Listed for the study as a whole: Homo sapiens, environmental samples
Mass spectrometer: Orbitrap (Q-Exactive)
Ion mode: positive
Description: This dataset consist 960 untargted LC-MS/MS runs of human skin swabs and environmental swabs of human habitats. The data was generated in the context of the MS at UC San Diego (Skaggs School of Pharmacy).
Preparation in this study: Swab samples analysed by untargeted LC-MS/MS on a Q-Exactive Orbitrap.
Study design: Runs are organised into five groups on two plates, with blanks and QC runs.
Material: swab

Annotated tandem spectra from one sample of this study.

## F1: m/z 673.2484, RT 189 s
137.0596 : 83 [C8H9O2+]; 151.0388 : 545 [C8H7O3+]; 169.0493 : 72 [C8H9O4+]; 181.0493 : 999 [C9H9O4+]; 182.0527 : 111
199.0598 : 50 [C9H11O5+]; 313.0909 : 48 [C14H17O8+]
ID: Ion formula C34H41O14+; adduct and structure open. (p = 0.97)

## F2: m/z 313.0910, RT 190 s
111.0443 : 41 [C6H7O2+]; 125.0597 : 77 [C7H9O2+]; 125.0962 : 46; 149.0596 : 112 [C9H9O2+]; 151.0389 : 999 [C8H7O3+]
152.0422 : 101; 169.0494 : 90 [C8H9O4+]; 267.1704 : 67
ID: Ion formula C14H17O8+; adduct and structure open. (p = 0.98)

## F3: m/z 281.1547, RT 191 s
99.0444 : 80 [C5H7O2+]; 107.0494 : 999 [C7H7O+]; 108.0527 : 69; 121.0649 : 68 [C8H9O+]; 133.0647 : 475 [C9H9O+]
147.0803 : 273 [C10H11O+]; 161.0958 : 139 [C11H13O+]; 181.0493 : 149; 187.1115 : 294 [C13H15O+ loss of C6H6O]; 281.1544 : 57 [C19H21O2+ precursor]
ID: Ion formula C19H21O2+; adduct and structure open. (p = 0.98)

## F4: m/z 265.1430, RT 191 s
85.0652 : 460 [C5H9O+]; 93.0703 : 602 [C7H9+]; 99.0444 : 779 [C5H7O2+]; 109.0651 : 557 [C7H9O+]; 121.1013 : 432 [C9H13+]
123.0805 : 495; 165.0908 : 729 [C10H13O2+]; 173.0596 : 503; 249.1483 : 438; 265.1420 : 999 [C15H21O4+ precursor]
ID: Ion formula C15H21O4+; adduct and structure open. (p = 1.00)

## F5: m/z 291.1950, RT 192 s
99.0444 : 809 [C5H7O2+]; 107.0858 : 332 [C8H11+]; 119.0856 : 343 [C9H11+]; 133.1011 : 414 [C10H13+]; 135.0803 : 588 [C9H11O+]
137.0960 : 532 [C9H13O+]; 145.1010 : 355 [C11H13+]; 147.1167 : 999 [C11H15+]; 215.1429 : 365 [C15H19O+ loss of C3H8O2]; 273.1844 : 408 [C18H25O2+ loss of H2O]
ID: Ion formula C18H27O3+; adduct and structure open. (p = 1.00)

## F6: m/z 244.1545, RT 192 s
90.0554 : 103 [C3H8NO2+]; 93.0703 : 87 [C7H9+]; 95.0859 : 347 [C7H11+]; 97.1015 : 72 [C7H13+]; 109.1014 : 173 [C8H13+]
119.0857 : 139 [C9H11+]; 125.0961 : 96; 137.0960 : 220 [C9H13O+]; 155.1065 : 999 [C9H15O2+ loss of C3H7NO2]; 156.1098 : 122
ID: Ion formula C12H22NO4+; adduct and structure open. (p = 1.00)

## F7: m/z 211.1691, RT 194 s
95.0859 : 348 [C7H11+]; 107.0857 : 236 [C8H11+]; 109.1014 : 999 [C8H13+]; 119.0856 : 280; 133.1011 : 242 [C10H13+ loss of C3H10O2]
135.1167 : 908 [C10H15+ loss of C3H8O2]; 137.0959 : 214 [C9H13O+ loss of C4H10O]; 149.0595 : 320; 175.1479 : 307 [C13H19+ loss of 2 H2O]; 193.1585 : 245 [C13H21O+ loss of H2O]
ID: Ion formula C13H23O2+; adduct and structure open. (p = 1.00)

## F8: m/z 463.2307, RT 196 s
107.0494 : 999 [C7H7O+]; 131.0491 : 316 [C9H7O+]; 133.0647 : 183 [C9H9O+]; 147.0803 : 166 [C10H11O+]; 173.0595 : 310 [C11H9O2+]
173.0959 : 143 [C12H13O+]; 187.1115 : 266 [C13H15O+]; 189.1270 : 123 [C13H17O+]; 307.1689 : 227; 349.1791 : 185 [C23H25O3+]
ID: [M+H]+ of C25H34O8. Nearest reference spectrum 2-[1,7-bis(4-hydroxyphenyl)heptan-3-yloxy]-6-(hydroxymethyl)oxane-3,4,5-triol, OCC1OC(OC(CCCCc2ccc(O)cc2)CCc2ccc(O)cc2)C(O)C(O)C1O; the fit is partial, so an isomer is as likely. (Diarylheptanoids)

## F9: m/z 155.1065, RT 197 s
81.0704 : 114 [C6H9+ loss of C3H6O2]; 85.0289 : 278 [C4H5O2+ loss of C5H10]; 93.0703 : 211 [C7H9+ loss of C2H6O2]; 95.0495 : 137 [C6H7O+ loss of C3H8O]; 95.0859 : 999 [C7H11+ loss of C2H4O2]
99.0808 : 164 [C6H11O+ loss of C3H4O]; 109.1014 : 705 [C8H13+ loss of CH2O2]; 119.0856 : 129 [C9H11+ loss of 2 H2O]; 137.0959 : 158 [C9H13O+ loss of H2O]; 155.1064 : 139 [C9H15O2+ precursor]
ID: Ion formula C9H15O2+; adduct and structure open. (p = 1.00)

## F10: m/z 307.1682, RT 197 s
107.0494 : 999 [C7H7O+]; 131.0491 : 763 [C9H7O+]; 132.0524 : 87; 133.0647 : 267 [C9H9O+]; 147.0802 : 162 [C10H11O+]
159.0803 : 206 [C11H11O+]; 173.0959 : 383 [C12H13O+]; 187.1115 : 315 [C13H15O+]; 213.1271 : 163 [C15H17O+ loss of C6H6O]; 307.1685 : 260 [C21H23O2+ precursor]
ID: Ion formula C21H23O2+; adduct and structure open. (p = 0.98)

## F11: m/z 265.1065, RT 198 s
117.0700 : 138 [C9H9+]; 145.0646 : 435 [C10H9O+]; 173.0595 : 999 [C11H9O2+ loss of C3H8O3]; 174.0629 : 141; 190.0621 : 245 [C11H10O3+•]
203.0700 : 157 [C12H11O3+ loss of C2H6O2]; 205.0856 : 728 [C12H13O3+ loss of C2H4O2]; 206.0890 : 122; 217.0856 : 508 [C13H13O3+ loss of CH4O2]; 218.0890 : 89
ID: Ion formula C14H17O5+; adduct and structure open. (p = 1.00)

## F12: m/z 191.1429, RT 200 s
93.0702 : 74 [C7H9+ loss of C6H10O]; 105.0701 : 168 [C8H9+ loss of C5H10O]; 131.0855 : 190 [C10H11+ loss of C3H8O]; 133.1011 : 999 [C10H13+ loss of C3H6O]; 134.1044 : 111
135.0803 : 193 [C9H11O+ loss of C4H8]; 145.1010 : 102 [C11H13+ loss of C2H6O]; 161.0595 : 83; 173.1322 : 266 [C13H17+ loss of H2O]; 191.1427 : 83 [C13H19O+ precursor]
ID: Ion formula C13H19O+; adduct and structure open. (p = 1.00)

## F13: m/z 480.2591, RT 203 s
85.0290 : 79 [C4H5O2+]; 89.0601 : 63; 107.0494 : 999 [C7H7O+]; 108.0527 : 78; 133.0647 : 71 [C9H9O+]
137.0596 : 129; 147.0803 : 77 [C10H11O+]; 189.1271 : 247 [C13H17O+]; 283.1689 : 447 [C19H23O2+]; 284.1722 : 110
ID: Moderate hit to 2-[1,7-bis(4-hydroxyphenyl)heptan-3-yloxy]-6-(hydroxymethyl)oxane-3,4,5-triol, OCC1OC(OC(CCCCc2ccc(O)cc2)CCc2ccc(O)cc2)C(O)C(O)C1O; C25H34O8 as [M+NH4]+. The formula is firmer than the structure. Belongs to Phenylpropanoids and polyketides > Diarylheptanoids.

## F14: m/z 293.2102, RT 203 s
95.0858 : 270 [C7H11+]; 107.0857 : 479 [C8H11+]; 123.0805 : 367; 125.0597 : 268 [C7H9O2+]; 125.0960 : 305
127.1117 : 559 [C8H15O+]; 155.1063 : 313 [C9H15O2+]; 189.1270 : 268 [C13H17O+]; 193.1584 : 346 [C13H21O+]; 209.1168 : 999 [C12H17O3+ loss of C6H12]
ID: Ion formula C18H29O3+; adduct and structure open. (p = 0.99)

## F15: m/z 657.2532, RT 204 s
107.0493 : 146 [C7H7O+]; 133.0647 : 128 [C9H9O+]; 149.0595 : 85 [C9H9O2+]; 157.0645 : 71 [C11H9O+]; 181.0492 : 999 [C9H9O4+]
182.0527 : 103
ID: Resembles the [M+H]+ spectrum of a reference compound (O=C(CCc1ccc(O)cc1)CC(CCc1ccc(O)cc1)OC1OC(COC(=O)C=Cc2ccc(O)cc2)C(O)C(O)C1O, m/z 623.2487); the precursor differs by +H2O2. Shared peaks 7, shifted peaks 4. Ion C34H41O13+, neutral C34H40O13. Probably two hydroxyls across a double bond; the site is not known. The formula is firmer than the structure.

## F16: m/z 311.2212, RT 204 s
105.0702 : 428 [C8H9+]; 107.0858 : 827 [C8H11+]; 123.0805 : 435; 125.0961 : 634; 127.1117 : 650 [C8H15O+]
155.1064 : 432 [C9H15O2+]; 175.1479 : 550 [C13H19+]; 189.1272 : 414; 193.1585 : 999 [C13H21O+]; 211.1689 : 799 [C13H23O2+]
ID: Ion formula C18H31O4+; adduct and structure open. (p = 1.00)

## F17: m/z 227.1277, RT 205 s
93.0703 : 225 [C7H9+]; 95.0859 : 299 [C7H11+]; 107.0858 : 240 [C8H11+]; 109.1014 : 233 [C8H13+]; 121.1013 : 180 [C9H13+]
135.1167 : 571 [C10H15+ loss of C2H4O4]; 145.1010 : 289 [C11H13+ loss of CH6O4]; 163.1115 : 851 [C11H15O+ loss of CH2O2 + H2O]; 181.1221 : 184 [C11H17O2+ loss of CH2O2]; 227.1274 : 999 [C12H19O4+ precursor]
ID: Ion formula C12H19O4+; adduct and structure open. (p = 1.00)

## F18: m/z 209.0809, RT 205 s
93.0702 : 384 [C7H9+]; 95.0859 : 320 [C7H11+]; 106.0415 : 302 [C7H6O+•]; 107.0857 : 333 [C8H11+]; 121.0648 : 440 [C8H9O+ loss of C3H4O3]
135.1167 : 390; 149.0596 : 999 [C9H9O2+ loss of C2H4O2]; 153.0907 : 284 [C9H13O2+ loss of C2O2]; 163.1115 : 330; 177.0543 : 248 [C10H9O3+ loss of CH4O]
ID: Ion formula C11H13O4+; adduct and structure open. (p = 1.00)

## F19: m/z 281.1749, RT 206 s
99.0444 : 295 [C5H7O2+]; 107.0494 : 977 [C7H7O+]; 127.1118 : 999 [C8H15O+]; 155.1065 : 579 [C9H15O2+]; 159.0803 : 286
177.0909 : 521 [C11H13O2+]; 195.1044 : 251; 245.1533 : 393 [C16H21O2+ loss of 2 H2O]; 263.1639 : 313 [C16H23O3+ loss of H2O]; 281.1747 : 263 [C16H25O4+ precursor]
ID: C16H25O4+; most likely C16H24O4 as [M+H]+. No structure assigned. (p = 0.96)

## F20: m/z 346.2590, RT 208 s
76.0399 : 955; 95.0859 : 344 [C7H11+]; 109.1014 : 261 [C8H13+]; 125.0961 : 999; 127.1117 : 390 [C8H15O+]
155.1065 : 435 [C9H15O2+]; 275.2000 : 326 [C18H27O2+ loss of H9NO3]; 293.2105 : 594 [C18H29O3+ loss of 2 H2O + NH3]; 310.2373 : 418 [C18H32NO3+ loss of 2 H2O]; 311.2264 : 731
ID: Ion formula C18H36NO5+; adduct and structure open. (p = 0.96)

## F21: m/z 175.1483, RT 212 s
81.0704 : 132 [C6H9+ loss of C7H10]; 95.0859 : 112 [C7H11+ loss of C6H8]; 105.0701 : 186 [C8H9+ loss of C5H10]; 107.0858 : 72 [C8H11+ loss of C5H8]; 117.0387 : 59
119.0856 : 523 [C9H11+ loss of C4H8]; 133.1011 : 652 [C10H13+ loss of C3H6]; 134.1044 : 76; 147.1167 : 112 [C11H15+ loss of C2H4]; 175.1479 : 999 [C13H19+ precursor]
ID: Ion formula C13H19+; adduct and structure open. (p = 1.00)

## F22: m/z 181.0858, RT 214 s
93.0702 : 148 [C7H9+ loss of C3H4O3]; 95.0495 : 177 [C6H7O+ loss of C4H6O2]; 99.0444 : 447 [C5H7O2+ loss of C5H6O]; 107.0857 : 181 [C8H11+ loss of C2H2O3]; 113.9638 : 167
121.0648 : 255 [C8H9O+ loss of C2H4O2]; 123.0442 : 131 [C7H7O2+ loss of C3H6O]; 135.0803 : 999 [C9H11O+ loss of CH2O2]; 163.0751 : 535 [C10H11O2+ loss of H2O]; 181.0856 : 408 [C10H13O3+ precursor]
ID: Ion formula C10H13O3+; adduct and structure open. (p = 1.00)

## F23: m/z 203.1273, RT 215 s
83.0860 : 999 [C6H11+]; 93.0703 : 107 [C7H9+]; 109.0650 : 78 [C7H9O+ loss of C3H10O3]; 111.0806 : 726 [C7H11O+ loss of C3H8O3]; 129.0910 : 140 [C7H13O2+ loss of C3H6O2]
139.0752 : 450 [C8H11O2+ loss of C2H8O2]; 145.0644 : 87; 157.0858 : 476 [C8H13O3+ loss of C2H6O]; 157.1220 : 174 [C9H17O2+ loss of CH2O2]; 203.1272 : 405 [C10H19O4+ precursor]
ID: Ion formula C10H19O4+; adduct and structure open. (p = 1.00)

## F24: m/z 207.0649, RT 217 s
106.0415 : 214 [C7H6O+•]; 119.0492 : 234 [C8H7O+ loss of C3H4O3]; 121.0648 : 335 [C8H9O+ loss of C3H2O3]; 147.0439 : 263 [C9H7O2+ loss of C2H4O2]; 149.0595 : 518 [C9H9O2+ loss of C2H2O2]
151.0752 : 193 [C9H11O2+ loss of C2O2]; 164.0465 : 282 [C9H8O3+•]; 177.0543 : 208 [C10H9O3+ loss of CH2O]; 179.0700 : 339 [C10H11O3+ loss of CO]; 207.0649 : 999 [C11H11O4+ precursor]
ID: Ion formula C11H11O4+; adduct and structure open. (p = 1.00)

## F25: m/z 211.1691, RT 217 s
93.0703 : 289 [C7H9+]; 95.0859 : 270 [C7H11+]; 99.0444 : 999 [C5H7O2+]; 105.0337 : 272; 107.0857 : 297 [C8H11+]
119.0856 : 331; 133.1011 : 513 [C10H13+ loss of C3H10O2]; 135.1167 : 939 [C10H15+ loss of C3H8O2]; 149.0596 : 440; 175.1479 : 642 [C13H19+ loss of 2 H2O]
ID: C13H23O2+; most likely C13H22O2 as [M+H]+. No structure assigned. (p = 0.98)

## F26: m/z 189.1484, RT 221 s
79.0547 : 168 [C6H7+]; 81.0704 : 125 [C6H9+]; 83.0860 : 355 [C6H11+]; 97.1015 : 999 [C7H13+ loss of C3H8O3]; 98.1059 : 93
107.0857 : 258 [C8H11+ loss of C2H10O3]; 125.0961 : 705; 126.0996 : 102; 133.1010 : 159; 167.9793 : 120
ID: C10H21O3+; most likely C10H20O3 as [M+H]+. No structure assigned. Class: Fatty Acyls. (p = 0.97)

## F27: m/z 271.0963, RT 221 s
107.0858 : 160 [C8H11+]; 125.0962 : 202; 141.0910 : 203; 165.0697 : 399 [C13H9+]; 183.0802 : 440 [C13H11O+ loss of C3H4O3]
193.0675 : 156; 211.0752 : 509 [C14H11O2+ loss of C2H4O2]; 212.2007 : 308; 221.0593 : 157 [C15H9O2+ loss of CH6O2]; 271.0960 : 999 [C16H15O4+ precursor]
ID: Level 4: C16H15O4+.

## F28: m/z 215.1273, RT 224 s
83.0497 : 252 [C5H7O+]; 95.0859 : 171 [C7H11+]; 101.0600 : 901 [C5H9O2+]; 111.0443 : 999 [C6H7O2+]; 112.0477 : 71
123.0804 : 80; 129.0546 : 815 [C6H9O3+ loss of C5H10O]; 147.0650 : 478 [C6H11O4+ loss of C5H8]; 151.0753 : 73 [C9H11O2+ loss of C2H8O2]; 215.1274 : 630 [C11H19O4+ precursor]
ID: C11H19O4+; most likely C11H18O4 as [M+H]+. No structure assigned. (p = 0.78)

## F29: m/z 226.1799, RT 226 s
81.0704 : 293 [C6H9+]; 83.0860 : 240 [C6H11+]; 95.0859 : 279 [C7H11+]; 97.1015 : 255 [C7H13+]; 107.0857 : 277 [C8H11+]
109.1014 : 260 [C8H13+]; 121.1012 : 209 [C9H13+]; 163.1479 : 330 [C12H19+ loss of CH5NO2]; 180.1744 : 619 [C12H22N+ loss of CH2O2]; 226.1798 : 999 [C13H24NO2+ precursor]
ID: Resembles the [M+H-H2O]+ spectrum of Brassylic acid (O=C(O)CCCCCCCCCCCC(=O)O, m/z 227.1642); the precursor differs by +HN -O. (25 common, 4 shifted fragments) Ion formula C13H24NO2+. Treat the relationship as a lead only.

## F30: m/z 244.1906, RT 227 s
81.0704 : 92 [C6H9+]; 83.0860 : 88 [C6H11+]; 97.1015 : 146 [C7H13+]; 107.0857 : 91 [C8H11+]; 125.0961 : 132
163.1478 : 136 [C12H19+ loss of CH7NO3]; 180.1744 : 247 [C12H22N+ loss of CH2O2 + H2O]; 189.1118 : 110; 226.1798 : 999 [C13H24NO2+ loss of H2O]; 227.1831 : 182
ID: C13H26NO3+; most likely C13H25NO3 as [M+H]+. No structure assigned. Class: Fatty Acyls. (p = 0.96).
Candidates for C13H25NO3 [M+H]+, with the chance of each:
13-amino-13-oxotridecanoic acid, NC(=O)CCCCCCCCCCCC(=O)O (in silico), p=0.21
none of these, p=0.79

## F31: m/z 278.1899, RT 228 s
84.0812 : 74 [C5H10N+]; 91.0546 : 310 [C7H7+ benzyl/tropylium]; 105.0701 : 272 [C8H9+]; 117.0700 : 251 [C9H9+]; 155.0852 : 79 [C12H11+]
191.0852 : 140 [C15H11+ loss of C5H13N]; 205.1008 : 63 [C16H13+ loss of C4H11N]; 233.1321 : 413 [C18H17+ loss of C2H7N]; 234.1354 : 100; 278.1898 : 999 [C20H24N+ precursor]
ID: [M+H]+, C20H23N, CN(C)CCC=C1c2ccccc2CCc2ccccc21, Amitriptyline [level 2]. Class: Dibenzocycloheptenes.

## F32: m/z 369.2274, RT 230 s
81.0704 : 465 [C6H9+]; 83.0860 : 287 [C6H11+]; 95.0859 : 432 [C7H11+]; 97.1015 : 591 [C7H13+]; 107.0857 : 351 [C8H11+]
109.1014 : 252 [C8H13+]; 125.0961 : 965; 153.0908 : 359 [C9H13O2+]; 189.1118 : 832 [C9H17O4+]; 369.2281 : 999 [C20H33O6+ precursor]
ID: Ion formula C20H33O6+; adduct and structure open. (p = 1.00)

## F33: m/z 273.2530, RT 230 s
212.2006 : 999 [C13H26NO+ loss of C2H7NO]; 213.2039 : 172; 273.2528 : 118 [C15H33N2O2+ precursor]
ID: Ion formula C15H33N2O2+; adduct and structure open. (p = 0.99)

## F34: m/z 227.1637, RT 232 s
99.0443 : 910 [C5H7O2+]; 109.1014 : 931 [C8H13+]; 123.0805 : 983; 125.0961 : 465; 133.1011 : 478 [C10H13+ loss of C3H10O3]
149.1322 : 426 [C11H17+ loss of C2H6O3]; 151.1115 : 661 [C10H15O+ loss of C3H8O2]; 167.0701 : 469; 167.1428 : 472 [C11H19O+ loss of C2H4O2]; 209.1532 : 999 [C13H21O2+ loss of H2O]
ID: C13H23O3+; most likely C13H22O3 as [M+H]+. No structure assigned. (p = 0.92).
Candidates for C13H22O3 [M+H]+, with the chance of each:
6,6-dimethyl-2,5,10-undecanetrione, CC(=O)CCCC(C)(C)C(=O)CCC(C)=O, p=0.17
none of these, p=0.83

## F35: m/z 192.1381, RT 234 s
93.0702 : 97 [C7H9+ loss of C5H9NO]; 105.0701 : 202 [C8H9+ loss of C4H9NO]; 119.0493 : 999 [C8H7O+ loss of C4H11N]; 120.0525 : 99; 133.0647 : 226 [C9H9O+ loss of C3H9N]
133.1011 : 127 [C10H13+ loss of C2H5NO]; 135.1167 : 155 [C10H15+ loss of C2H3NO]; 147.1167 : 116 [C11H15+ loss of CH3NO]; 161.0595 : 345; 192.1380 : 872 [C12H18NO+ precursor]
ID: Ion formula C12H18NO+; adduct and structure open. (p = 1.00)

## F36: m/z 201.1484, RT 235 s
81.0704 : 52 [C6H9+]; 83.0860 : 39 [C6H11+]; 89.0602 : 240; 95.0859 : 47 [C7H11+]; 103.0756 : 88 [C5H11O2+ loss of C6H10O]
109.1014 : 337 [C8H13+ loss of C3H8O3]; 127.1118 : 618 [C8H15O+ loss of C3H6O2]; 128.1151 : 75; 145.1221 : 284 [C8H17O2+ loss of C3H4O]; 201.1482 : 999 [C11H21O3+ precursor]
ID: Ion formula C11H21O3+; adduct and structure open. (p = 1.00).
Candidates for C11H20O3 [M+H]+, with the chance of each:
oxiran-2-ylmethyl octanoate, CCCCCCCC(=O)OCC1CO1, p=0.23
none of these, p=0.77

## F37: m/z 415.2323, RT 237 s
83.0860 : 237 [C6H11+]; 97.1015 : 842 [C7H13+]; 107.0857 : 256 [C8H11+]; 125.0961 : 999; 167.0700 : 491 [C9H11O3+]
181.0493 : 279 [C9H9O4+]; 189.1118 : 659 [C9H17O4+]; 227.1273 : 369 [C12H19O4+]; 230.1206 : 138; 415.2330 : 376 [C21H35O8+ precursor]
ID: Ion formula C21H35O8+; adduct and structure open. (p = 0.94)

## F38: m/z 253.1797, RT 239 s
81.0704 : 914 [C6H9+]; 93.0703 : 648 [C7H9+]; 95.0859 : 999 [C7H11+]; 107.0857 : 892 [C8H11+]; 109.1013 : 743 [C8H13+]
121.1012 : 480 [C9H13+]; 133.1012 : 564 [C10H13+]; 135.0805 : 695 [C9H11O+]; 137.1324 : 651 [C10H17+]; 235.1685 : 612 [C15H23O2+ loss of H2O]
ID: C15H25O3+; most likely C15H24O3 as [M+H]+. No structure assigned. (p = 0.93)
